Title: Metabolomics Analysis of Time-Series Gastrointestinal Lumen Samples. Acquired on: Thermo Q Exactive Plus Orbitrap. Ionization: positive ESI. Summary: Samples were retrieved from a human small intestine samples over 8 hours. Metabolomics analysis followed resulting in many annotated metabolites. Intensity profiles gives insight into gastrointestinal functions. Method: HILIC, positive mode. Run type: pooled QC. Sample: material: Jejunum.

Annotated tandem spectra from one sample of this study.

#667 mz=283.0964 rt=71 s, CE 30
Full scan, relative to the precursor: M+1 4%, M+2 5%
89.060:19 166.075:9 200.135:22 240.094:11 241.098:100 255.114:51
No confident match or formula.

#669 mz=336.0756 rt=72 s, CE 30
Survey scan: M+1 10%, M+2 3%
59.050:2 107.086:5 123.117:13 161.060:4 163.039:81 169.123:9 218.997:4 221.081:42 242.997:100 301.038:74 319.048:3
Likely formula C12H14O8S ([M+NH4]+, ion C12H18NO8S+). (p = 0.97).
Peak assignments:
301.038 C12H13O7S+ loss of H2O + NH3
242.997 C9H7O6S+ loss of C3H11NO2
218.997 C7H7O6S+
169.123 C10H17O2+
163.039 C9H7O3+
161.060 C10H9O2+
123.117 C9H15+
107.086 C8H11+

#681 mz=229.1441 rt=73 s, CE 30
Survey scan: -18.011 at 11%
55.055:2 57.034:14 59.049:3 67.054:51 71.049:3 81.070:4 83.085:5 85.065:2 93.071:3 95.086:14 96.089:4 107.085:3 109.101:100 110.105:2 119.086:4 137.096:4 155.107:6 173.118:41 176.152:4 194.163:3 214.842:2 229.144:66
Likely formula C12H20O4 ([M+H]+, ion C12H21O4+). (p = 0.95).
Peak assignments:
229.144 C12H21O4+ (precursor)
173.118 C9H17O3+ loss of C3H4O
155.107 C9H15O2+ loss of C3H6O2
109.101 C8H13+
95.086 C7H11+
83.085 C6H11+
81.070 C6H9+
67.054 C5H7+
57.034 C3H5O+

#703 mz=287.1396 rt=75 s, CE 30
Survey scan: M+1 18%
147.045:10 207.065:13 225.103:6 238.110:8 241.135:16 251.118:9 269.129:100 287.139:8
Likely formula C16H18N2O3 ([M+H]+, ion C16H19N2O3+). (p = 0.86).
Peak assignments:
287.139 C16H19N2O3+ (precursor)
269.129 C16H17N2O2+ loss of H2O
251.118 C16H15N2O+ loss of 2 H2O
241.135 C15H17N2O+ loss of CH2O2
225.103 C14H13N2O+ loss of C2H6O2
147.045 C9H7O2+

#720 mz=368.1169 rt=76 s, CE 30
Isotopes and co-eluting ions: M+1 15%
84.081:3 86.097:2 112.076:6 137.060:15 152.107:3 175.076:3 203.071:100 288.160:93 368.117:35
Likely formula C17H21NO6S ([M+H]+, ion C17H22NO6S+). (p = 0.99).
Structure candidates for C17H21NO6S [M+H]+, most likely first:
COc1cc(C=CC=CC(=O)N2CCCCC2)ccc1OS(=O)(=O)O (in silico) (21%)
none of these (79%)
Peak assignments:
368.117 C17H22NO6S+ (precursor)
288.160 C17H22NO3+ loss of SO3
203.071 C12H11O3+
137.060 C8H9O2+
112.076 C6H10NO+

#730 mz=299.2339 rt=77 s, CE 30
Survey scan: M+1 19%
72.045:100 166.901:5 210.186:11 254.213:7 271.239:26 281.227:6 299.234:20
Ion formula probably C16H31N2O3+. (p = 0.77).
Peak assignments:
299.234 C16H31N2O3+ (precursor)
271.239 C15H31N2O2+ loss of CO
254.213 C15H28NO2+ loss of CH3NO
210.186 C13H24NO+ loss of C3H7NO2
72.045 C3H6NO+

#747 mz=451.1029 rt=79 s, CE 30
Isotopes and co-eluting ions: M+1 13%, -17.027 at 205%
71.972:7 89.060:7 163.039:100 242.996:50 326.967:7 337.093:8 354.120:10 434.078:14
Ion formula C16H23N2O11S+; adduct and structure open. This ion alone may not settle the call. (p = 0.93).
Peak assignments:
354.120 C16H20NO8+ loss of H3NO3S
242.996 C9H7O6S+
163.039 C9H7O3+
89.060 C4H9O2+

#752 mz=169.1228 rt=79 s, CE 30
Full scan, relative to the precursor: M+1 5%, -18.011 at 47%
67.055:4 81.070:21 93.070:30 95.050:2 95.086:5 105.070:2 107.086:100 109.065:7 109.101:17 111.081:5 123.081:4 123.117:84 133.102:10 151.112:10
Ion formula C10H17O2+; adduct and structure open. (p = 1.00).
Peak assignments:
151.112 C10H15O+ loss of H2O
133.102 C10H13+ loss of 2 H2O
123.117 C9H15+ loss of CH2O2
123.081 C8H11O+ loss of C2H6O
111.081 C7H11O+ loss of C3H6O
109.101 C8H13+ loss of C2H4O2
109.065 C7H9O+ loss of C3H8O
107.086 C8H11+ loss of C2H6O2
95.086 C7H11+ loss of C3H6O2
93.070 C7H9+ loss of C3H8O2
81.070 C6H9+ loss of C4H8O2
67.055 C5H7+

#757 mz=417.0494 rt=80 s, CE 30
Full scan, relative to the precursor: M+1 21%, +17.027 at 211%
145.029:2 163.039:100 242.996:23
Ion formula C16H17O11S+; adduct and structure open. (p = 0.97).
Peak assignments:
242.996 C9H7O6S+
163.039 C9H7O3+

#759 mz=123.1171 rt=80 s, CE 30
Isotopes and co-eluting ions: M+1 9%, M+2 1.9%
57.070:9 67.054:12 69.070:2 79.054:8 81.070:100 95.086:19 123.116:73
Ion formula C9H15+; adduct and structure open. (p = 1.00).
Peak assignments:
123.116 C9H15+ (precursor)
95.086 C7H11+ loss of C2H4
81.070 C6H9+ loss of C3H6
79.054 C6H7+ loss of C3H8
67.054 C5H7+ loss of C4H8
57.070 C4H9+ loss of C5H6

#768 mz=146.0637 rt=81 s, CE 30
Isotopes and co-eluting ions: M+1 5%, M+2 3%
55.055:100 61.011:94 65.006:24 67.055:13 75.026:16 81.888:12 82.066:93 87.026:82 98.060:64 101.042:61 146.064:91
Ion formula C6H12NOS+; adduct and structure open. Class: Sulfoxides. (p = 1.00).
Peak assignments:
146.064 C6H12NOS+ (precursor)
101.042 C5H9S+ loss of CH3NO
98.060 C5H8NO+ loss of CH4S
87.026 C4H7S+ loss of C2H5NO
82.066 C5H8N+ loss of CH4OS
75.026 C3H7S+ loss of C3H5NO
67.055 C5H7+ loss of CH5NOS
65.006 CH5OS+ loss of C5H7N
61.011 C2H5S+ loss of C4H7NO
55.055 C4H7+ loss of C2H5NOS

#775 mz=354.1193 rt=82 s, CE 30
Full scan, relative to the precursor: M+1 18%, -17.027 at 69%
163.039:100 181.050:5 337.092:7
Likely formula C16H16O8 ([M+NH4]+, ion C16H20NO8+). Class: Cinnamic acids and derivatives. (p = 0.98).
Peak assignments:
337.092 C16H17O8+ loss of NH3
181.050 C9H9O4+
163.039 C9H7O3+

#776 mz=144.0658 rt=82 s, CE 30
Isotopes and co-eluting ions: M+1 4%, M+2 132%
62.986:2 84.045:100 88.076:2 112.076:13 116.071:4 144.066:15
Ion formula C6H10NO3+; adduct and structure open. (p = 0.99).
Structure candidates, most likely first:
Methyl L-pyroglutamate, COC(=O)C1CCC(O)=N1 as [M+H]+ (45%)
methyl glutamate, COC(=O)C(N)CCC(=O)O as [M+H-H2O]+ (6%)
none of these (49%)
Peak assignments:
144.066 C6H10NO3+ (precursor)
116.071 C5H10NO2+ loss of CO
84.045 C4H6NO+ loss of C2H4O2

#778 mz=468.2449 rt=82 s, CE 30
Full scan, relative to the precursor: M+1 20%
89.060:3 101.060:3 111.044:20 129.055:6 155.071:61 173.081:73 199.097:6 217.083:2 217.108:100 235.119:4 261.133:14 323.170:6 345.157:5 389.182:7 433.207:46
Likely formula C20H34O11 ([M+NH4]+, ion C20H38NO11+). Class: Carboxylic acids and derivatives. (p = 0.97).
Structure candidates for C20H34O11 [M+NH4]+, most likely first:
O=C(O)CCCCC(=O)OCCOCCOCCOCCOC(=O)CCCCC(=O)O (7%)
O=C(CCCCC(=O)OCCOCCOC(=O)CCCCC(=O)OCCO)OCCO (in silico) (5%)
none of these (88%)
Peak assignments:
433.207 C20H33O10+ loss of H2O + NH3
389.182 C18H29O9+ loss of C2H9NO2
323.170 C14H27O8+
261.133 C12H21O6+
217.108 C10H17O5+
199.097 C10H15O4+
173.081 C8H13O4+
155.071 C8H11O3+
129.055 C6H9O3+
111.044 C6H7O2+

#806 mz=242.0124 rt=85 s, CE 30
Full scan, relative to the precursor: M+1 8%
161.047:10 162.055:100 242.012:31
Likely formula C9H7NO5S ([M+H]+, ion C9H8NO5S+). (p = 0.99).
Structure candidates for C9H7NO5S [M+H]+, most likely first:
(8-hydroxyquinolin-5-yl) hydrogen sulfate, O=S(=O)(O)Oc1ccc(O)c2ncccc12 (12%)
none of these (88%)
Peak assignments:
242.012 C9H8NO5S+ (precursor)
162.055 C9H8NO2+ loss of SO3

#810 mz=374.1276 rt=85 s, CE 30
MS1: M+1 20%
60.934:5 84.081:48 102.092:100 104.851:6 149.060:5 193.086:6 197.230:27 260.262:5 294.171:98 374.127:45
Likely formula C16H23NO7S ([M+H]+, ion C16H24NO7S+). (p = 0.92).
Structure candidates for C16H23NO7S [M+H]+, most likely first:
O=C(CCCCc1ccc(O)c(OS(=O)(=O)O)c1)N1CCC(O)CC1 (46%)
O=C(CCCCc1ccc(O)c(OS(=O)(=O)O)c1)N1CCCC(O)C1 (in silico) (3%)
none of these (51%)
Peak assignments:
374.127 C16H24NO7S+ (precursor)
294.171 C16H24NO4+ loss of SO3
193.086 C11H13O3+
149.060 C9H9O2+
102.092 C5H12NO+
84.081 C5H10N+

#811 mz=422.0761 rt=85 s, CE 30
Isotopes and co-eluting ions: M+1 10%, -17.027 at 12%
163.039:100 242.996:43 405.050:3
Likely formula C15H16O11S ([M+NH4]+, ion C15H20NO11S+). (p = 0.96).
Peak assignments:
242.996 C9H7O6S+
163.039 C9H7O3+

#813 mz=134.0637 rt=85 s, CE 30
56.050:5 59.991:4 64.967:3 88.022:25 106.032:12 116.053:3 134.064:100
Likely formula C5H11NOS ([M+H]+, ion C5H12NOS+). (p = 0.97).
Peak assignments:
134.064 C5H12NOS+ (precursor)
116.053 C5H10NS+ loss of H2O
106.032 C3H8NOS+ loss of C2H4
88.022 C3H6NS+ loss of C2H6O
59.991 CH2NS+ loss of C4H10O
56.050 C3H6N+ loss of C2H6OS

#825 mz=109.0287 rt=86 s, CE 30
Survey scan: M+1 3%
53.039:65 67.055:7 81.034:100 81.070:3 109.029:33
Ion formula C6H5O2+; adduct and structure open. (p = 1.00).
Structure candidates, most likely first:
5-Hydroxymethyl-2-furancarboxaldehyde, O=Cc1ccc(CO)o1 as [M+H-H2O]+ (6%)
Pyrogallol, Oc1cccc(O)c1O as [M+H-H2O]+ (5%)
1,4-benzoquinone, O=C1C=CC(=O)C=C1 as [M+H]+ (5%)
Hydroxyquinol, Oc1ccc(O)c(O)c1 as [M+H-H2O]+ (3%)
none of these (81%)
Peak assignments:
109.029 C6H5O2+ (precursor)
81.034 C5H5O+ loss of CO
53.039 C4H5+ loss of C2O2

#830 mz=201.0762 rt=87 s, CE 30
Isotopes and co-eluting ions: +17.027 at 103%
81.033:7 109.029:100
Ion formula C9H13O5+; adduct and structure open. (p = 0.99).
Structure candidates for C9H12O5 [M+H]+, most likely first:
dimethyl (1R,2R)-4-oxocyclopentane-1,2-dicarboxylate, COC(=O)C1CC(=O)CC1C(=O)OC (7%)
[(2S,6R)-2-methoxy-5-oxo-2H-pyran-6-yl]methyl acetate, COC1C=CC(=O)C(COC(C)=O)O1 (5%)
none of these (88%)
Peak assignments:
109.029 C6H5O2+ loss of C3H8O3
81.033 C5H5O+

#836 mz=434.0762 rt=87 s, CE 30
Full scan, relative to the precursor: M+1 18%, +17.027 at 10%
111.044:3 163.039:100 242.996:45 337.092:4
Likely formula C16H16O11S ([M+NH4]+, ion C16H20NO11S+). Class: Cinnamic acids and derivatives. (p = 0.95).
Peak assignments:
242.996 C9H7O6S+
163.039 C9H7O3+

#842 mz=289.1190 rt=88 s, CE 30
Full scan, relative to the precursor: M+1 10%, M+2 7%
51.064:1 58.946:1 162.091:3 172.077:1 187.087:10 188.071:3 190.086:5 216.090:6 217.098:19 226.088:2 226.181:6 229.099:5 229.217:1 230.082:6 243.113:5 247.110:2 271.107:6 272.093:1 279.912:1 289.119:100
Ion formula C15H17N2O4+; adduct and structure open. (p = 1.00).
Peak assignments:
289.119 C15H17N2O4+ (precursor)
272.093 C15H14NO4+ loss of NH3
243.113 C14H15N2O2+ loss of CH2O2
230.082 C13H12NO3+ loss of C2H5NO
217.098 C12H13N2O2+ loss of C3H4O2
216.090 C12H12N2O2+•
190.086 C11H12NO2+ loss of C4H5NO2
188.071 C11H10NO2+
187.087 C11H11N2O+
172.077 C11H10NO+
162.091 C10H12NO+

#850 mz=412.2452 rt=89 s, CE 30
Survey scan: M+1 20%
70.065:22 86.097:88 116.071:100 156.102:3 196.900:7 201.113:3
Likely formula C20H33N3O6 ([M+H]+, ion C20H34N3O6+). Class: Carboxylic acids and derivatives. (p = 0.98).
Peak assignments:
116.071 C5H10NO2+
86.097 C5H12N+
70.065 C4H8N+

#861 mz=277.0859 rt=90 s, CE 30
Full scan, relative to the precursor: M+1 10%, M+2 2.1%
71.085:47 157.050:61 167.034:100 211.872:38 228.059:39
No annotation.

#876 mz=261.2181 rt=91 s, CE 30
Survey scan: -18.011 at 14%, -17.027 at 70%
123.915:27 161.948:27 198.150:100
Ion formula C13H29N2O3+; adduct and structure open. This ion alone may not settle the call. (p = 0.96).
Peak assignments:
198.150 C11H20NO2+ loss of C2H9NO
